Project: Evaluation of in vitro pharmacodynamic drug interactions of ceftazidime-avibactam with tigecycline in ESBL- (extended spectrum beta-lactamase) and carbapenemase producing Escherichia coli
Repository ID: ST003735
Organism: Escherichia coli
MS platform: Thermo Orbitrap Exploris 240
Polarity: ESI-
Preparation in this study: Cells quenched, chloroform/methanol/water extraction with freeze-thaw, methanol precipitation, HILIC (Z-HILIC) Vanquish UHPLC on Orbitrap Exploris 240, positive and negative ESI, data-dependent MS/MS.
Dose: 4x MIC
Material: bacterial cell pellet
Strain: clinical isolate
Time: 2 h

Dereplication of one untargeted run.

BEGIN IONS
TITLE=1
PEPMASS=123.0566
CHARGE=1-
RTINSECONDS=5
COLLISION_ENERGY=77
40.0193 26 C2H2N- (C4H5NO lost)
41.0147 25
41.9987 24 CNO- (C5H7N lost)
58.0300 26 C2H4NO- (C4H3N lost)
64.0195 16 C4H2N- (C2H5NO lost)
65.0148 17 C3HN2- (C3H6O lost)
81.0459 100 C4H5N2- (C2H2O lost)
82.0301 28 C4H4NO- (C2H3N lost)
82.0413 10
123.0567 83 C6H7N2O- precursor
END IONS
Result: C6H7N2O-; most likely C6H8N2O as [M-H]-. No structure assigned. (p = 0.98).
Ranked candidates for C6H8N2O [M-H]-: 2-methyl-4-methylidene-1H-pyrimidin-6-one, C=C1CC(=O)NC(C)=N1: 0.17; N-[(E)-1-cyanoprop-1-en-2-yl]acetamide, CC(=O)NC(C)=CC#N: 0.17; N-(2H-pyrrol-5-yl)acetamide, CC(=O)NC1=NCC=C1: 0.17; something else: 0.49

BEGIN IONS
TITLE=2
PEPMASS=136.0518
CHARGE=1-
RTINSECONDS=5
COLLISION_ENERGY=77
41.9986 60 CNO- (C5H6N2 lost)
42.9872 42
65.0144 100 C3HN2- (C3H5NO lost)
67.0304 59 C3H3N2- (C3H3NO lost)
92.9373 46
106.0417 64 C5H4N3- (CH2O lost)
136.0520 73 C6H6N3O- precursor
END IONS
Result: C6H6N3O-; most likely C6H7N3O as [M-H]-. No structure assigned. (p = 0.91).
Ranked candidates for C6H7N3O [M-H]-: 5-(hydroxymethyl)-1-methylpyrazole-4-carbonitrile, Cn1ncc(C#N)c1CO: 0.12; 1,5-dihydroimidazo[1,5-c][1,3,5]oxadiazepine, C1=COCn2cncc2N1: 0.05; something else: 0.83

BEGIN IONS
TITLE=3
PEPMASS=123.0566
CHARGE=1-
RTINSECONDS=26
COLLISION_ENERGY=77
40.0194 50 C2H2N- (C4H5NO lost)
41.0147 42
41.9988 55 CNO- (C5H7N lost)
56.9249 22
58.0299 58 C2H4NO- (C4H3N lost)
81.0462 99 C4H5N2- (C2H2O lost)
123.0567 100 C6H7N2O- precursor
END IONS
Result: C6H7N2O-; most likely C6H8N2O as [M-H]-. No structure assigned. (p = 0.96).
Ranked candidates for C6H8N2O [M-H]-: 2-methyl-4-methylidene-1H-pyrimidin-6-one, C=C1CC(=O)NC(C)=N1: 0.16; N-[(E)-1-cyanoprop-1-en-2-yl]acetamide, CC(=O)NC(C)=CC#N: 0.16; N-(2H-pyrrol-5-yl)acetamide, CC(=O)NC1=NCC=C1: 0.16; something else: 0.52

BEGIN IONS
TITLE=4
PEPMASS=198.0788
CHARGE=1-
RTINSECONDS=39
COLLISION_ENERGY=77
65.0145 42 C3HN2- (C7H7N3 lost)
121.1298 18
130.0419 19 C7H4N3- (C3H4N2 lost)
156.0571 45 C9H6N3- (CH2N2 lost)
157.0522 38 C8H5N4- (C2H3N lost)
171.0684 100 C9H7N4- (HCN lost)
179.9849 35
198.0789 69 C10H8N5- precursor
END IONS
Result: C10H8N5-; most likely C10H9N5 as [M-H]-. No structure assigned. (p = 0.98)

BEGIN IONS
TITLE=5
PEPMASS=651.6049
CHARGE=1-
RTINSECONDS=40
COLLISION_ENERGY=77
87.0449 3
282.2804 13 C18H36NO-
296.2962 3
325.3228 100 C20H41N2O-
591.5837 100 C38H75N2O2- (C2H4O2 lost)
END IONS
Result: Ion formula C40H79N2O4-; adduct and structure open. Likely class: Fatty Acyls. (p = 1.00)

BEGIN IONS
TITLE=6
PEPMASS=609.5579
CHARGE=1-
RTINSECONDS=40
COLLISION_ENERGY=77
73.0295 55 C3H5O2-
87.0453 50 C4H7O2-
96.9603 15
297.2913 99 C18H37N2O-
311.2672 28
311.3084 25
325.3219 44 C20H41N2O-
493.4978 13 C33H65O2- (C4H8N2O2 lost)
549.5261 100 C36H69O3- (CH4N2O lost)
563.5512 42 C36H71N2O2- (CH2O2 lost)
END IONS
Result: Ion formula C37H73N2O4-; adduct and structure open. (p = 0.95)

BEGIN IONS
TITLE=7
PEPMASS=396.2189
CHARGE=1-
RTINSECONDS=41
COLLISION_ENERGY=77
59.0138 1 C2H3O2-
65.9986 1 C3NO-
287.1081 1
303.1392 2 C21H19O2- (C3H11NO2 lost)
335.2019 2 C23H27O2- (CH3NO2 lost)
351.1971 9 C23H27O3- (CH3NO lost)
366.2207 9
380.1879 2 C23H26NO4- (CH4 lost)
381.1964 1 C23H27NO4-•
396.2184 100 C24H30NO4- precursor
END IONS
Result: Formula C24H31NO4 ([M-H]-), rings plus double bonds: 10. No structure assigned.

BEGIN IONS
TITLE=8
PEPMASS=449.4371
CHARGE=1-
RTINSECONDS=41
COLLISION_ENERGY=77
57.0346 2 C3H5O-
59.0140 1 C2H3O2-
79.9575 1
83.0504 1 C5H7O-
96.9602 1
405.4122 8 C28H53O- (C2H4O lost)
449.4371 100 C30H57O2- precursor
END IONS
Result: C30H57O2-; most likely C30H58O2 as [M-H]-. No structure assigned. Likely class: Fatty Acyls. (p = 0.95)

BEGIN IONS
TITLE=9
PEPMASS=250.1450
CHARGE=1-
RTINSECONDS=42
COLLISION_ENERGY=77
205.1243 1 C13H17O2- (CH3NO lost)
218.1194 2 C13H16NO2- (CH4O lost)
234.1141 1 C13H16NO3- (CH4 lost)
235.1215 3 C13H17NO3-•
250.1451 100 C14H20NO3- precursor
END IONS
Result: Ion formula C14H20NO3-; adduct and structure open. (p = 1.00)

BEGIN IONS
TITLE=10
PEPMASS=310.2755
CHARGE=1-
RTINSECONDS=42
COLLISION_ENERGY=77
82.9034 1
83.0498 1 C5H7O-
86.0252 1 C3H4NO2-
200.9675 1
264.2705 2 C18H34N- (CH2O2 lost)
265.2538 13 C18H33O- (CH3NO lost)
266.2577 1
269.2501 1
283.2643 2 C18H35O2- (HCN lost)
310.2764 100 C19H36NO2- precursor
END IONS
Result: Ion formula C19H36NO2-; adduct and structure open. (p = 1.00)

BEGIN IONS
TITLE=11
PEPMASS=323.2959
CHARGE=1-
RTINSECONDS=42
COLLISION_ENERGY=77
83.0504 1 C5H7O-
279.2697 6 C19H35O- (C2H4O lost)
323.2961 100 C21H39O2- precursor
END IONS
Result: C21H39O2-; most likely C21H40O2 as [M-H]-. No structure assigned. (p = 0.98)

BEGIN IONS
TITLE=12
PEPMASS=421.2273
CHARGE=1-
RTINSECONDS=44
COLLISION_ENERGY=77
79.9575 4
80.9653 100 HO3S-
375.2488 8
421.2269 6 C20H37O7S- precursor
END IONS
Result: C20H37O7S-; most likely C20H38O7S as [M-H]-. No structure assigned. Likely class: Fatty Acyls. (p = 0.99).
Ranked candidates for C20H38O7S [M-H]-: Docusate, CCCCC(CC)COC(=O)CC(C(=O)OCC(CC)CCCC)S(=O)(=O)O: 0.30; 1,4-dioctoxy-1,4-dioxobutane-2-sulfonic acid, CCCCCCCCOC(=O)CC(C(=O)OCCCCCCCC)S(=O)(=O)O: 0.13; CC(COC(=O)CC(C(=O)OCC(C)CC(C)(C)C)S(=O)(=O)O)CC(C)(C)C: 0.09; CCCC(C)C(CC)OC(=O)CC(C(=O)OC(CC)C(C)CCC)S(=O)(=O)O: 0.08; 1,4-bis(3,4-dimethylhexoxy)-1,4-dioxobutane-2-sulfonic acid, CCC(C)C(C)CCOC(=O)CC(C(=O)OCCC(C)C(C)CC)S(=O)(=O)O: 0.04; something else: 0.36

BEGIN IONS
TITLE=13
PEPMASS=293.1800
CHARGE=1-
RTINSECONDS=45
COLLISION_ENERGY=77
79.9575 25
95.9525 5
96.9603 91 HO4S- (C14H28 lost)
221.1551 2
293.1797 100 C14H29O4S- precursor
END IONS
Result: C14H29O4S-; most likely C14H30O4S as [M-H]-. No structure assigned. Likely class: Organic sulfuric acids and derivatives. (p = 0.98).
Ranked candidates for C14H30O4S [M-H]-: Myristyl sulfate, CCCCCCCCCCCCCCOS(=O)(=O)O: 0.30; sodium-tetradecyl-sulfate, CCCCC(CC)CCC(CC(C)C)OS(=O)(=O)O: 0.14; something else: 0.56

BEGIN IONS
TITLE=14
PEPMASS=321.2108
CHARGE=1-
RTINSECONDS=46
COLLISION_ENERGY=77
79.9575 31
81.9533 11
95.9525 5
96.9603 84 HO4S-
321.2098 100 C16H33O4S- precursor
END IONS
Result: C16H33O4S-; most likely C16H34O4S as [M-H]-. No structure assigned. Likely class: Organic sulfuric acids and derivatives. (p = 0.98).
Ranked candidates for C16H34O4S [M-H]-: Hexadecyl sulfate, CCCCCCCCCCCCCCCCOS(=O)(=O)O: 0.05; 2-hexyldecyl hydrogen sulfate, CCCCCCCCC(CCCCCC)COS(=O)(=O)O: 0.05; something else: 0.90

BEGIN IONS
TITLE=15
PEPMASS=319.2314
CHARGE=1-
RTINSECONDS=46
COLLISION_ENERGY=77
79.9575 88
80.9654 4 HO3S-
319.2318 100 C17H35O3S- precursor
END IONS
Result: C17H35O3S-; most likely C17H36O3S as [M-H]-. No structure assigned. (p = 0.97).
Ranked candidates for C17H36O3S [M-H]-: heptadecane-1-sulfonic acid, CCCCCCCCCCCCCCCCCS(=O)(=O)O: 0.10; something else: 0.90

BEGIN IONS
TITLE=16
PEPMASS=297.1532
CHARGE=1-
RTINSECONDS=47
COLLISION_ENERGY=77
79.9575 20
93.0347 1 C6H5O-
119.0504 8 C8H7O- (C8H18O2S lost)
170.0050 1
183.0125 19 C8H7O3S- (C8H18 lost)
184.0206 2 C8H8O3S-•
197.0288 1
198.0358 1
297.1536 100 C16H25O3S- precursor
END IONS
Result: Ion formula C16H25O3S-; adduct and structure open. Likely class: Benzene and substituted derivatives. Possibly formed in the source. (p = 1.00)

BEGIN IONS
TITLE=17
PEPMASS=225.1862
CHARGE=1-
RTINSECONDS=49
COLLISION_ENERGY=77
57.0346 1 C3H5O- (C11H20O lost)
59.0140 1 C2H3O2- (C12H22 lost)
59.9670 1
97.0664 1 C6H9O- (C8H16O lost)
99.0453 2 C5H7O2- (C9H18 lost)
168.0794 1
181.1598 4 C12H21O- (C2H4O lost)
207.1397 1
207.1753 1 C14H23O- (H2O lost)
225.1863 100 C14H25O2- precursor
END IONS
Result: Ion formula C14H25O2-; adduct and structure open. Possibly formed in the source. (p = 1.00)

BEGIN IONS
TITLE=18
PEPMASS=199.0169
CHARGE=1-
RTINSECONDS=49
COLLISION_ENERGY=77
125.9880 47 C6H3ClO-•
126.9958 36 C6H4ClO- (C3H4O2 lost)
169.9784 17 C7H3ClO3-•
170.9855 67 C7H4ClO3- (C2H4 lost)
199.0171 100 C9H8ClO3- precursor
END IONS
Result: C9H8ClO3-; most likely C9H9ClO3 as [M-H]-. No structure assigned. Likely class: Benzene and substituted derivatives. (p = 0.98)

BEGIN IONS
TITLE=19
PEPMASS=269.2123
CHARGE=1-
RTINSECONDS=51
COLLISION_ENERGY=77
57.0345 4 C3H5O-
59.0140 8 C2H3O2-
71.0502 3 C4H7O- (C12H22O2 lost)
83.0503 3 C5H7O- (C11H22O2 lost)
197.1906 3 C13H25O- (C3H4O2 lost)
225.2222 11 C15H29O- (CO2 lost)
251.2016 3 C16H27O2- (H2O lost)
269.2119 100 C16H29O3- precursor
END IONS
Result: Ion formula C16H29O3-; adduct and structure open. Likely class: Fatty Acyls. Possibly formed in the source. (p = 1.00)

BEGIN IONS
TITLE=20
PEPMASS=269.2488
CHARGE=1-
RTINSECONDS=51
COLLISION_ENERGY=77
57.0348 1 C3H5O-
59.0138 2 C2H3O2-
71.0504 1 C4H7O- (C13H26O lost)
83.0507 1 C5H7O- (C12H26O lost)
197.1917 1 C13H25O- (C4H8O lost)
225.2229 3 C15H29O- (C2H4O lost)
251.2022 1
269.2494 100 C17H33O2- precursor
END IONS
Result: Ion formula C17H33O2-; adduct and structure open. Likely class: Fatty Acyls. Possibly formed in the source. (p = 1.00)

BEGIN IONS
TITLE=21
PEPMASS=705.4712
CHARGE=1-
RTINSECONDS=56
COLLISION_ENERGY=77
78.9591 33 O3P-
152.9960 12 C3H6O5P-
227.2024 9 C14H27O2-
239.2018 13 C15H27O2-
241.2176 37 C15H29O2-
253.2175 100 C16H29O2-
255.2333 9 C16H31O2-
267.2331 25 C17H31O2-
268.2369 12
269.2405 9
END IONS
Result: Fragments are those of a phosphatidylglycerol (or its isomer BMP). Mass fits PG 15:0_16:1, C37H71O10P, as [M-H]-.

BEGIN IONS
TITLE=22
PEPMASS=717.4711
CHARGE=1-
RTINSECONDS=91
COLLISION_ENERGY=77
78.9591 47 O3P-
140.0120 10
152.9962 7 C3H6O5P-
196.0382 5
253.2176 74 C16H29O2-
254.2211 4
255.2331 45 C16H31O2-
256.2366 28
281.2488 100 C18H33O2-
282.2522 84
END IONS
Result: Ion formula C38H70O10P-; adduct and structure open. Likely class: Glycerophospholipids. (p = 1.00)

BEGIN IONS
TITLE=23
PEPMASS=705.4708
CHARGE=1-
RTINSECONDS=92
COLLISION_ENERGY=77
78.9592 34 O3P-
152.9961 14 C3H6O5P-
227.2018 9 C14H27O2-
239.2020 12 C15H27O2-
241.2176 40 C15H29O2-
253.2176 100 C16H29O2-
255.2334 6 C16H31O2-
267.2332 25 C17H31O2-
268.2364 5
705.4701 6 C37H70O10P- precursor
END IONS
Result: PG 15:0_16:1, C37H71O10P, [M-H]-; phosphatidylglycerol (or its isomer BMP) by its class-specific fragments.

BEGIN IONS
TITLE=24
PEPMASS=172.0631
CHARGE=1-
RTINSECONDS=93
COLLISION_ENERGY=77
41.0147 13
65.0147 30 C3HN2- (C5H5N3 lost)
66.0098 11
89.0148 14
106.0412 25 C5H4N3- (C3H2N2 lost)
120.0571 9
130.0412 100 C7H4N3- (CH2N2 lost)
131.0367 13
145.0529 20 C7H5N4- (HCN lost)
172.0632 50 C8H6N5- precursor
END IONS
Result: Ion formula C8H6N5-; adduct and structure open. (p = 1.00)

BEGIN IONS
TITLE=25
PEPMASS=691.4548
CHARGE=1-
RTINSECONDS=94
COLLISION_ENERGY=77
78.9591 51 O3P-
140.0119 6
152.9959 12 C3H6O5P-
225.1863 17 C14H25O2-
227.2017 38 C14H27O2-
253.2175 97 C16H29O2-
254.2209 17
255.2329 100 C16H31O2-
256.2365 66
257.2392 4
END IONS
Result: Level 3: PG 30:1 | C36H69O10P | [M-H]-. Only the total of carbons and double bonds is known.

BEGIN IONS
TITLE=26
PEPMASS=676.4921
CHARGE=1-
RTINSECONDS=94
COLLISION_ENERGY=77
78.9591 18 O3P-
140.0120 7 C2H7NO4P-
196.0385 4
227.2017 6 C14H27O2-
241.2174 100 C15H29O2-
253.2173 4
254.2210 2
255.2330 42 C16H31O2-
269.2468 2
452.2766 2
END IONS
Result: phosphatidylethanolamine; PE 15:0_16:0; C36H72NO8P; [M-H]-.

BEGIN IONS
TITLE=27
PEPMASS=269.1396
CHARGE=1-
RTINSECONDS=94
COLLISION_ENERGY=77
57.0349 6 C3H5O-
59.0140 8 C2H3O2-
72.9932 100 C2HO3- (C12H20O2 lost)
79.9576 20
96.9603 25
116.1512 9
195.1393 32 C12H19O2- (C2H2O3 lost)
225.1499 25 C13H21O3- (CO2 lost)
254.0673 7
269.1392 6 C14H21O5- precursor
END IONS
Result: C14H21O5-; most likely C14H22O5 as [M-H]-. No structure assigned. (p = 0.96).
Ranked candidates for C14H22O5 [M-H]-: O=C(O)C(O)C(C(=O)O)C12CCCCC1CCCC2: 0.50; O=C(O)C(O)C(C(=O)O)C1CCCC2CCCCC21: 0.05; something else: 0.45

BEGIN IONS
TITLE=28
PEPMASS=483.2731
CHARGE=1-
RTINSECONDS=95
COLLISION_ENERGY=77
78.9591 28 O3P-
152.9959 22 C3H6O5P-
227.0321 3
253.2180 2
255.2329 100 C16H31O2-
483.2734 6 C22H44O9P- precursor
END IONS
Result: Fragments are those of a lysophosphatidylglycerol. Mass fits LPG 16:0, C22H45O9P, as [M-H]-.

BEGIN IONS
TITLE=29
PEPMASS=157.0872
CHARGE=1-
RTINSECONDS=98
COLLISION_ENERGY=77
43.0432 12
57.0350 14 C3H5O- (C5H8O2 lost)
59.0139 91 C2H3O2- (C6H10O lost)
65.0146 12
113.0976 56 C7H13O- (CO2 lost)
130.0415 40
139.0769 13 C8H11O2- (H2O lost)
157.0878 100 C8H13O3- precursor
END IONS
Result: C8H13O3-; most likely C8H14O3 as [M-H]-. No structure assigned. (p = 0.90)

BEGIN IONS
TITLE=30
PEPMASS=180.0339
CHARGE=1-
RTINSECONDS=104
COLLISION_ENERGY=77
69.9961 8
79.9575 100
116.0723 19 C5H10NO2- (O2S lost)
180.0342 30 C5H10NO4S- precursor
END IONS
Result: C5H10NO4S-; most likely C5H11NO4S as [M-H]-. No structure assigned. (p = 0.90).
Ranked candidates for C5H11NO4S [M-H]-: 2-(propanoylamino)ethanesulfonic acid, CCC(=O)NCCS(=O)(=O)O: 0.30; Acamprosate, CC(=O)NCCCS(=O)(=O)O: 0.15; diethylamino(oxo)methanesulfonic acid, CCN(CC)C(=O)S(=O)(=O)O: 0.04; something else: 0.51
